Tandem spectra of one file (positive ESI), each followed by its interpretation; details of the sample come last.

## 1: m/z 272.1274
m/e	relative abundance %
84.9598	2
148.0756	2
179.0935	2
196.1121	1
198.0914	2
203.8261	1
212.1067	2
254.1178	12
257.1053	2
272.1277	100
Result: Composition C16H18NO3+; not identified further. Estimated probability 0.99. It comes off at 4.5 min.
Peaks:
- 272.1277 precursor
- 257.1053 C15H15NO3+•
- 254.1178 C16H16NO2+ (loss of H2O)
- 212.1067 C14H14NO+ (loss of C2H4O2)
- 198.0914 C13H12NO+ (loss of C3H6O2)
- 196.1121 C14H14N+ (loss of C2H4O3)
- 179.0935 C10H13NO2+•
- 148.0756 C9H10NO+

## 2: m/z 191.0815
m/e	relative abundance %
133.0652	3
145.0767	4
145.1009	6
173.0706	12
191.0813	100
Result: Composition C10H11N2O2+; not identified further. Possibly formed in the source. Estimated probability 1.00. It comes off at 2.9 min.
Peaks:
- 191.0813 precursor
- 173.0706 C10H9N2O+ (loss of H2O)
- 145.0767 C9H9N2+ (loss of CH2O2)
- 133.0652 C9H9O+ (loss of CH2N2O)

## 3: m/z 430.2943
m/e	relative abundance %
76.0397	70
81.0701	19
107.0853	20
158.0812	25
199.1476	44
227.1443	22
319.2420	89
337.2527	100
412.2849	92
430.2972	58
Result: Composition C26H40NO4+; not identified further. Class: Steroids and steroid derivatives. Estimated probability 1.00. It comes off at 4.5 min.
Peaks:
- 430.2972 precursor
- 412.2849 C26H38NO3+ (loss of H2O)
- 337.2527 C24H33O+ (loss of C2H7NO3)
- 319.2420 C24H31+
- 199.1476 C15H19+
- 158.0812 C7H12NO3+
- 107.0853 C8H11+
- 81.0701 C6H9+
- 76.0397 C2H6NO2+

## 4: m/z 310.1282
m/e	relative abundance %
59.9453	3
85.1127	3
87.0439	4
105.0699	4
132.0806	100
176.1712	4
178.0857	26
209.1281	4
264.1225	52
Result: Level 4: C15H19NO6 | [M+H]+. It comes off at 2.4 min.
Peaks:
- 264.1225 C14H18NO4+ (loss of CH2O2)
- 178.0857 C10H12NO2+
- 132.0806 C9H10N+
- 87.0439 C4H7O2+

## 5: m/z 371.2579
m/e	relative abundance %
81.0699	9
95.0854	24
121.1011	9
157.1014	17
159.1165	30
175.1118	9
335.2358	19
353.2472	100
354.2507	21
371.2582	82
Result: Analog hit: a known compound | CC(CCC(=O)O)C1CCC2C3CC(=O)C4CC(O)CCC4(C)C3CCC12C | [M+H-H2O]+ | delta -2.0157 | -H2. That gives C24H35O3+. The link is tentative. It comes off at 3.9 min.
Peaks:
- 371.2582 precursor
- 353.2472 C24H33O2+ (loss of H2O)
- 335.2358 C24H31O+ (loss of 2 H2O)
- 175.1118 C12H15O+
- 159.1165 C12H15+
- 157.1014 C12H13+
- 121.1011 C9H13+
- 95.0854 C7H11+

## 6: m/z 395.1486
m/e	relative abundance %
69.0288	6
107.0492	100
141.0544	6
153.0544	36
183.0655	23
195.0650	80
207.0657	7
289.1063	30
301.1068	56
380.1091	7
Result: Composition C23H23O6+; not identified further. Estimated probability 1.00. It comes off at 5.6 min.
Peaks:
- 301.1068 C17H17O5+ (loss of C6H6O)
- 289.1063 C16H17O5+
- 207.0657 C11H11O4+
- 195.0650 C10H11O4+
- 183.0655 C9H11O4+
- 153.0544 C8H9O3+
- 141.0544 C7H9O3+
- 107.0492 C7H7O+

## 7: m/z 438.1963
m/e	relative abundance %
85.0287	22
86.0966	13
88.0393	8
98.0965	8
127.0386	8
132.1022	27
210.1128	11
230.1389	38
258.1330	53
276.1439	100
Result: Composition C18H32NO11+; not identified further. Estimated probability 0.92. It comes off at 0.4 min.
Peaks:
- 276.1439 C12H22NO6+
- 258.1330 C12H20NO5+
- 230.1389 C11H20NO4+
- 210.1128 C11H16NO3+
- 132.1022 C6H14NO2+
- 127.0386 C6H7O3+
- 98.0965 C6H12N+
- 88.0393 C3H6NO2+
- 86.0966 C5H12N+
- 85.0287 C4H5O2+

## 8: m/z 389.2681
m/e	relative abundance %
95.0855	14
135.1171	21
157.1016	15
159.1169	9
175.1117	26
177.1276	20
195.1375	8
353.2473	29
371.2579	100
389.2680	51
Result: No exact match. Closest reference: a known compound, COC(=O)CCC(C)C1CCC2C3CC(=O)C4CC(O)CCC4(C)C3CCC12C ([M+H]+ 405.2999), shifted by -16.0313 (-CH4). So [M+H]+ of C24H36O4. The link is tentative. It comes off at 4.9 min.
Peaks:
- 389.2680 precursor
- 371.2579 C24H35O3+ (loss of H2O)
- 353.2473 C24H33O2+ (loss of 2 H2O)
- 177.1276 C12H17O+
- 175.1117 C12H15O+
- 159.1169 C12H15+
- 157.1016 C12H13+
- 135.1171 C10H15+
- 95.0855 C7H11+

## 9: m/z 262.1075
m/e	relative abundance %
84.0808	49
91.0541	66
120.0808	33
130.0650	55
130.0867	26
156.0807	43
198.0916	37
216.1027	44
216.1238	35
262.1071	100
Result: Composition C14H16NO4+; not identified further. Class: Carboxylic acids and derivatives. Estimated probability 0.99. It comes off at 0.5 min.
Peaks:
- 262.1071 precursor
- 198.0916 C13H12NO+ (loss of CH2O2 + H2O)
- 156.0807 C11H10N+
- 130.0867 C6H12NO2+
- 130.0650 C9H8N+
- 120.0808 C8H10N+
- 91.0541 C7H7+
- 84.0808 C5H10N+

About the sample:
Organism: Rattus
MS platform: Q Exactive
Preparation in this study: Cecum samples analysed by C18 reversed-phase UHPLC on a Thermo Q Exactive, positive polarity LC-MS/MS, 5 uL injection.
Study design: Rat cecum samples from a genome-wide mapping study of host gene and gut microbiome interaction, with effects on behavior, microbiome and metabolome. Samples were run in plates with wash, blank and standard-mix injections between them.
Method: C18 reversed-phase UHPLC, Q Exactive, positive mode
Material: cecum
Project: SEED - Rat Cecum
Tags: SEED, CMI, rat, cecum
MassIVE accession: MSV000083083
